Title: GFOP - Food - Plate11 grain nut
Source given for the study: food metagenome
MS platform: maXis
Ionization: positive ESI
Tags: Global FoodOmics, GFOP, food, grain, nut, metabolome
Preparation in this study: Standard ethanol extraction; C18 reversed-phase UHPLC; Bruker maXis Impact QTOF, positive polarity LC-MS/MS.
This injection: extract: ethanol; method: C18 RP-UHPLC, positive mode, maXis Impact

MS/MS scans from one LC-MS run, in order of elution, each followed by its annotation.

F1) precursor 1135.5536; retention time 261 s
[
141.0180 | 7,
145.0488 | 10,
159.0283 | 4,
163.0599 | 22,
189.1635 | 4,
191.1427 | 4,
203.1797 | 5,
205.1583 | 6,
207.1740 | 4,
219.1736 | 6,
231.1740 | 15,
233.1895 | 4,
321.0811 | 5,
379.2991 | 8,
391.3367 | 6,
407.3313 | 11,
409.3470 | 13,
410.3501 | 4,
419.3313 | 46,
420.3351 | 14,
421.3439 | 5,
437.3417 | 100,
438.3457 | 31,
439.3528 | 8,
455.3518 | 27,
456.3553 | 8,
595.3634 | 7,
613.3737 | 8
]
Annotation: Ion C54H87O25+, likely [M+H]+ of C54H86O25; structure open.
Peak formulas, by exact mass: 141.0180: C6H5O4+; 145.0488: C6H9O4+; 159.0283: C6H7O5+; 163.0599: C6H11O5+; 189.1635: C14H21+; 203.1797: C15H23+; 205.1583: C14H21O+; 207.1740: C14H23O+; 219.1736: C15H23O+; 231.1740: C16H23O+; 321.0811: C12H17O10+; 379.2991: C27H39O+; 391.3367: C29H43+; 407.3313: C29H43O+; 409.3470: C29H45O+; 419.3313: C30H43O+; 421.3439: C30H45O+; 437.3417: C30H45O2+; 455.3518: C30H47O3+

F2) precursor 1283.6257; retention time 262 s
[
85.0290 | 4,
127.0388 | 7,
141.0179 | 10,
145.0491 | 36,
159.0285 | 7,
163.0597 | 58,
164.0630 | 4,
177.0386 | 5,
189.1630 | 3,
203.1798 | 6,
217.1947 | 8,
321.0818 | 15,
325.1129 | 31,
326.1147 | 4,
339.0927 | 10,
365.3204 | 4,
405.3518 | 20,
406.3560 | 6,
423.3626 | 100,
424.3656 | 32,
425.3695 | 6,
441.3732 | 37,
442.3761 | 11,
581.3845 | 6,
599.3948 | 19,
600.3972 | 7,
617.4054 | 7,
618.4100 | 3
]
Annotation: The ion is C60H99O29+. Class: Prenol lipids.
Peak formulas, by exact mass: 85.0290: C4H5O2+; 127.0388: C6H7O3+; 141.0179: C6H5O4+; 145.0491: C6H9O4+; 159.0285: C6H7O5+; 163.0597: C6H11O5+; 177.0386: C6H9O6+; 203.1798: C15H23+; 217.1947: C16H25+; 321.0818: C12H17O10+; 325.1129: C12H21O10+; 339.0927: C12H19O11+; 405.3518: C30H45+; 423.3626: C30H47O+; 441.3732: C30H49O2+

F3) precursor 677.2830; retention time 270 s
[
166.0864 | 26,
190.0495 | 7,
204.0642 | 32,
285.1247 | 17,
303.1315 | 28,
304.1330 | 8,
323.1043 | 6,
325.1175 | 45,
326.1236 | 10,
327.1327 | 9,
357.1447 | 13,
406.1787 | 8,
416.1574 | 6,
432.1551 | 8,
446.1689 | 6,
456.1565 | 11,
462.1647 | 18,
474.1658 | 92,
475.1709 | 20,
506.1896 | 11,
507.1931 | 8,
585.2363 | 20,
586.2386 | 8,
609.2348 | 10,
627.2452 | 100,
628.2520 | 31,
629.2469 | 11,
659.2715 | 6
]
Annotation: Ion C35H41N4O10+, likely [M+H]+ of C35H40N4O10; structure open. Class: Tetrapyrroles and derivatives.
Peak formulas, by exact mass: 166.0864: C9H12NO2+; 190.0495: C10H8NO3+; 204.0642: C11H10NO3+; 285.1247: C19H15N3+•; 303.1315: C13H21NO7+•; 325.1175: C18H17N2O4+; 327.1327: C18H19N2O4+; 357.1447: C19H21N2O5+; 406.1787: C28H24NO2+; 432.1551: C24H22N3O5+; 446.1689: C25H24N3O5+; 462.1647: C25H24N3O6+; 474.1658: C26H24N3O6+; 506.1896: C27H28N3O7+; 585.2363: C34H35NO8+•; 609.2348: C34H33N4O7+; 627.2452: C34H35N4O8+; 628.2520: C34H36N4O8+•; 659.2715: C35H39N4O9+
Structure candidates for C35H40N4O10 [M+H]+, most likely first: Ep-PxB-3, COC(=O)C1C(=O)c2c([nH]c(Cc3[nH]c(C=O)c(C)c3CCO)c2C)C1c1[nH]c(C=C2NC(=O)C(C(O)CO)=C2C)c(C)c1CCC(=O)O (in silico), p=0.11; none of these, p=0.89

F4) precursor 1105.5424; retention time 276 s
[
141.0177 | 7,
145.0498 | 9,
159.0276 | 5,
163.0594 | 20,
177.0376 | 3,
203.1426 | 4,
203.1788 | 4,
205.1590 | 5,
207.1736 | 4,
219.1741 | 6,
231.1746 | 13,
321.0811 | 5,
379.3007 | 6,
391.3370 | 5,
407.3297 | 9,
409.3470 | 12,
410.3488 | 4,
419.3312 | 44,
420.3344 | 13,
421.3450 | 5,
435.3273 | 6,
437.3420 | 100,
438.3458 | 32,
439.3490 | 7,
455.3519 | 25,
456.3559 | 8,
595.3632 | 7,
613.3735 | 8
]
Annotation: Ion C53H85O24+, likely [M+H]+ of C53H84O24; structure open. Class: Prenol lipids.
Peak formulas, by exact mass: 141.0177: C6H5O4+; 145.0498: C6H9O4+; 159.0276: C6H7O5+; 163.0594: C6H11O5+; 205.1590: C14H21O+; 219.1741: C15H23O+; 231.1746: C16H23O+; 321.0811: C12H17O10+; 379.3007: C27H39O+; 391.3370: C29H43+; 407.3297: C29H43O+; 409.3470: C29H45O+; 419.3312: C30H43O+; 421.3450: C30H45O+; 437.3420: C30H45O2+; 455.3519: C30H47O3+; 613.3735: C36H53O8+

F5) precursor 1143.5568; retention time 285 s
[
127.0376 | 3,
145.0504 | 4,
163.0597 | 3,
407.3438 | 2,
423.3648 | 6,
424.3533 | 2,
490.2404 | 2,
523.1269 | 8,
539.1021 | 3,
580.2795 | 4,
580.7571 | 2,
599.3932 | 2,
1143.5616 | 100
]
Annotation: Unknown.

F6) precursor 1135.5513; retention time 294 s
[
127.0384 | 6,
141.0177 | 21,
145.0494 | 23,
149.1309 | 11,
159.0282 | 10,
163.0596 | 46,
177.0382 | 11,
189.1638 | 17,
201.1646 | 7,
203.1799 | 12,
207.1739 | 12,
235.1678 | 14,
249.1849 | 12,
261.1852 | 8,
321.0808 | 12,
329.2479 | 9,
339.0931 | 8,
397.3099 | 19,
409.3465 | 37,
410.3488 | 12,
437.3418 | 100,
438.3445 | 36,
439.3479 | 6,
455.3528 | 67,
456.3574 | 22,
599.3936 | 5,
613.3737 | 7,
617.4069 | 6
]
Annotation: Ion C54H87O25+, likely [M+H]+ of C54H86O25; structure open. Class: Prenol lipids.
Peak formulas, by exact mass: 127.0384: C6H7O3+; 141.0177: C6H5O4+; 145.0494: C6H9O4+; 159.0282: C6H7O5+; 163.0596: C6H11O5+; 177.0382: C6H9O6+; 189.1638: C14H21+; 203.1799: C15H23+; 207.1739: C14H23O+; 235.1678: C15H23O2+; 249.1849: C16H25O2+; 261.1852: C17H25O2+; 321.0808: C12H17O10+; 329.2479: C22H33O2+; 339.0931: C12H19O11+; 397.3099: C27H41O2+; 409.3465: C29H45O+; 437.3418: C30H45O2+; 455.3528: C30H47O3+

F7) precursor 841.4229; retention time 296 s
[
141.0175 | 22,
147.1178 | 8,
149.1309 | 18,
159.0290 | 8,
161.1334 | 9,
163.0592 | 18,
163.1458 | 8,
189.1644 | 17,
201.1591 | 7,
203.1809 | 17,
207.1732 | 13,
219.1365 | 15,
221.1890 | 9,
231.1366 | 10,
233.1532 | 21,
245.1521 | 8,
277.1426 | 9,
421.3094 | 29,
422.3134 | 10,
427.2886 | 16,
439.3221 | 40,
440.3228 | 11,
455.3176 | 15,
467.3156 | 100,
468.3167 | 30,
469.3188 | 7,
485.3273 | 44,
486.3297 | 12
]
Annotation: Ion C42H65O17+, likely [M+H]+ of C42H64O17; structure open.
Peak formulas, by exact mass: 141.0175: C6H5O4+; 159.0290: C6H7O5+; 163.0592: C6H11O5+; 189.1644: C14H21+; 207.1732: C14H23O+; 219.1365: C14H19O2+; 221.1890: C15H25O+; 231.1366: C15H19O2+; 233.1532: C15H21O2+; 245.1521: C16H21O2+; 277.1426: C16H21O4+; 421.3094: C29H41O2+; 427.2886: C20H43O9+; 467.3156: C30H43O4+; 485.3273: C30H45O5+

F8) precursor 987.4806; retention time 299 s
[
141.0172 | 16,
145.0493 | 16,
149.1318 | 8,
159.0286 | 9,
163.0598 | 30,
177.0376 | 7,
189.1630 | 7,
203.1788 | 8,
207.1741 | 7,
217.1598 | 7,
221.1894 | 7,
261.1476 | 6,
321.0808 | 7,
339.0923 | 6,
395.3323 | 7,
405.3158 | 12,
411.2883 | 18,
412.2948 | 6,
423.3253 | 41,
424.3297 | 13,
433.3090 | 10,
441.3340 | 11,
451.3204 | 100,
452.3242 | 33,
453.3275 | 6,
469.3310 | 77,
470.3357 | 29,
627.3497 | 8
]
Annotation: Ion C48H75O21+, likely [M+H]+ of C48H74O21; structure open.
Peak formulas, by exact mass: 141.0172: C6H5O4+; 145.0493: C6H9O4+; 149.1318: C11H17+; 159.0286: C6H7O5+; 163.0598: C6H11O5+; 189.1630: C14H21+; 203.1788: C15H23+; 207.1741: C14H23O+; 221.1894: C15H25O+; 261.1476: C16H21O3+; 321.0808: C12H17O10+; 339.0923: C12H19O11+; 405.3158: C29H41O+; 411.2883: C27H39O3+; 423.3253: C29H43O2+; 433.3090: C30H41O2+; 441.3340: C29H45O3+; 451.3204: C30H43O3+; 469.3310: C30H45O4+; 627.3497: C36H51O9+
Structure candidates for C48H74O21 [M+H]+, most likely first: CC1(C(=O)O)CC(=O)C2(C)CCC3(C)C(=CCC4C5(C)CCC(OC6OC(C(=O)O)C(O)C(O)C6OC6OC(CO)C(O)C(O)C6OC6OC(CO)C(O)C(O)C6O)C(C)(CO)C5CCC43C)C2C1, p=0.13; none of these, p=0.87

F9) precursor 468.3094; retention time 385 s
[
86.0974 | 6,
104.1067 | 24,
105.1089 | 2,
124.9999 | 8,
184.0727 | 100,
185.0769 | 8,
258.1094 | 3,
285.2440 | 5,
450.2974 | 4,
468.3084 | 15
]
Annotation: [M+H]+ of LPC 14:0, C22H46NO7P (rule-based lipid annotation).
Peak formulas, by exact mass: 104.1067: C5H14NO+; 124.9999: C2H6O4P+; 184.0727: C5H15NO4P+; 468.3084: C22H47NO7P+ precursor

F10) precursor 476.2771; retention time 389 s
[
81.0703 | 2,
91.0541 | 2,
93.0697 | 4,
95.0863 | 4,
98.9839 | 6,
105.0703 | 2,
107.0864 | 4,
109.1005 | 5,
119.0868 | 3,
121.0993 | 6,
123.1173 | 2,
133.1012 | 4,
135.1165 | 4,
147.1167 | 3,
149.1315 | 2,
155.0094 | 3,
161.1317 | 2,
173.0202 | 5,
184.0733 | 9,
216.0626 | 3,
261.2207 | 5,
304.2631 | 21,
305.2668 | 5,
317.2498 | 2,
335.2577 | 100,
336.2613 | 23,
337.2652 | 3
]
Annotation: The ion is C23H43NO7P+.
Peak formulas, by exact mass: 93.0697: C7H9+; 95.0863: C7H11+; 98.9839: H4O4P+; 109.1005: C8H13+; 173.0202: C3H10O6P+; 184.0733: C5H15NO4P+; 261.2207: C18H29O+; 304.2631: C20H34NO+; 335.2577: C21H35O3+

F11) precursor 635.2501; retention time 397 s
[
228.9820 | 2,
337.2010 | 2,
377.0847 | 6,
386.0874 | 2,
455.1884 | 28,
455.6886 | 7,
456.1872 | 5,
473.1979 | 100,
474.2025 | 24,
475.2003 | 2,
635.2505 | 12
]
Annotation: Not annotated.

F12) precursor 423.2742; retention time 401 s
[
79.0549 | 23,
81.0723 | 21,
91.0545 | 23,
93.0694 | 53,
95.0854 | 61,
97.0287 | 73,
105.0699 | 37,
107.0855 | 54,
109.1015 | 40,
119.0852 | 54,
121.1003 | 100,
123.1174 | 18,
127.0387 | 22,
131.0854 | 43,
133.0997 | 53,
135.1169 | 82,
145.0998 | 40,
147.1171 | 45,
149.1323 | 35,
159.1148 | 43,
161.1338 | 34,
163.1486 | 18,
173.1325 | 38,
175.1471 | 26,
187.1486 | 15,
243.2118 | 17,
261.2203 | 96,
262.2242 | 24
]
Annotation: The ion is C24H39O6+.
Peak formulas, by exact mass: 79.0549: C6H7+; 91.0545: C7H7+; 93.0694: C7H9+; 95.0854: C7H11+; 97.0287: C5H5O2+; 105.0699: C8H9+; 107.0855: C8H11+; 109.1015: C8H13+; 119.0852: C9H11+; 121.1003: C9H13+; 123.1174: C9H15+; 127.0387: C6H7O3+; 131.0854: C10H11+; 135.1169: C10H15+; 147.1171: C11H15+; 149.1323: C11H17+; 163.1486: C12H19+; 173.1325: C13H17+; 175.1471: C13H19+; 187.1486: C14H19+; 261.2203: C18H29O+

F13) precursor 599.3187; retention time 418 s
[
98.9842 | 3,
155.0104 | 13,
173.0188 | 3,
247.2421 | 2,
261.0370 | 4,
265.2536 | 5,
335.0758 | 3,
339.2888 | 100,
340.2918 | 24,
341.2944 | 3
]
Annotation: Ion C27H52O12P+, likely [M+H]+ of C27H51O12P; structure open. Class: Glycerophospholipids.
Peak formulas, by exact mass: 155.0104: C3H8O5P+; 339.2888: C21H39O3+

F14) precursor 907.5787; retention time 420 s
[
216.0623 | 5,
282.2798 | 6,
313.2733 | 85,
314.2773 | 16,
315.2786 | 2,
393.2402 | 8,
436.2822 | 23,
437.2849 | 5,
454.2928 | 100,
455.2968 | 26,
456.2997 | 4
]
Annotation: The ion is C42H89N2O14P2+. Class: Glycerophospholipids.
Peak formulas, by exact mass: 216.0623: C5H15NO6P+; 282.2798: C18H36NO+; 313.2733: C19H37O3+

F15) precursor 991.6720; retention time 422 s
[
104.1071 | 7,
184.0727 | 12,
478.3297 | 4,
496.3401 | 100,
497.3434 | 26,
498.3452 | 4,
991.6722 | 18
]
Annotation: The ion is C48H101N2O14P2+. Class: Glycerophospholipids.
Peak formulas, by exact mass: 104.1071: C5H14NO+; 184.0727: C5H15NO4P+; 991.6722: C48H101N2O14P2+ precursor

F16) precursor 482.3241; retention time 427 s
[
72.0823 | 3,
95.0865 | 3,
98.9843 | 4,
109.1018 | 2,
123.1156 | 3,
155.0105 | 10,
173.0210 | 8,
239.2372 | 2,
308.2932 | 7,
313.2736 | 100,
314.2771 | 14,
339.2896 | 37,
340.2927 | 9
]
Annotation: The ion is C23H49NO7P+. Class: Glycerophospholipids.
Peak formulas, by exact mass: 155.0105: C3H8O5P+; 173.0210: C3H10O6P+; 308.2932: C20H38NO+; 313.2736: C19H37O3+; 339.2896: C21H39O3+

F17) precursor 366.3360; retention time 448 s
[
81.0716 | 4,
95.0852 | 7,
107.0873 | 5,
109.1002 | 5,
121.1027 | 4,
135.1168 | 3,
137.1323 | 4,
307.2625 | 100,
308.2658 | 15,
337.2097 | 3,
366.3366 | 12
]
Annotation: Ion C23H44NO2+, likely [M]+ of C23H44NO2; structure open.
Peak formulas, by exact mass: 95.0852: C7H11+; 109.1002: C8H13+; 137.1323: C10H17+; 307.2625: C20H35O2+; 366.3366: C23H44NO2+ precursor

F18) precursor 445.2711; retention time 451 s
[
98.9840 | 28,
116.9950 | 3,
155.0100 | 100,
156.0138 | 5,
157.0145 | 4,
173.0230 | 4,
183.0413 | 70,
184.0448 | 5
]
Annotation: The ion is C23H42O6P+. Another ion of the same compound would help confirm this.
Peak formulas, by exact mass: 98.9840: H4O4P+; 155.0100: C3H8O5P+; 183.0413: C5H12O5P+

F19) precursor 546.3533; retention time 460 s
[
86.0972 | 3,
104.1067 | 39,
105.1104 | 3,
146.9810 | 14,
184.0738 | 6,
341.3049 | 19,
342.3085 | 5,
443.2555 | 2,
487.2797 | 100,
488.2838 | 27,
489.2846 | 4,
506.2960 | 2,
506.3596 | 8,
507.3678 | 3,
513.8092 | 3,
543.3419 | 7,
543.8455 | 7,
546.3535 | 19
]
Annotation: [M+Na]+ of C26H54NO7P. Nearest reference: LPC 18:0; the fit is partial.
Peak formulas, by exact mass: 104.1067: C5H14NO+; 146.9810: C2H5NaO4P+; 341.3049: C21H41O3+; 487.2797: C23H45NaO7P+; 546.3535: C26H54NNaO7P+ precursor

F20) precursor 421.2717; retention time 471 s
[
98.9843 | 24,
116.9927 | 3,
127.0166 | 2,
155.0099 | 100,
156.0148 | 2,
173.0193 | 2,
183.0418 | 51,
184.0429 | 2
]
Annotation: The ion is C21H42O6P+. Another ion of the same compound would help confirm this.
Peak formulas, by exact mass: 98.9843: H4O4P+; 155.0099: C3H8O5P+; 183.0418: C5H12O5P+
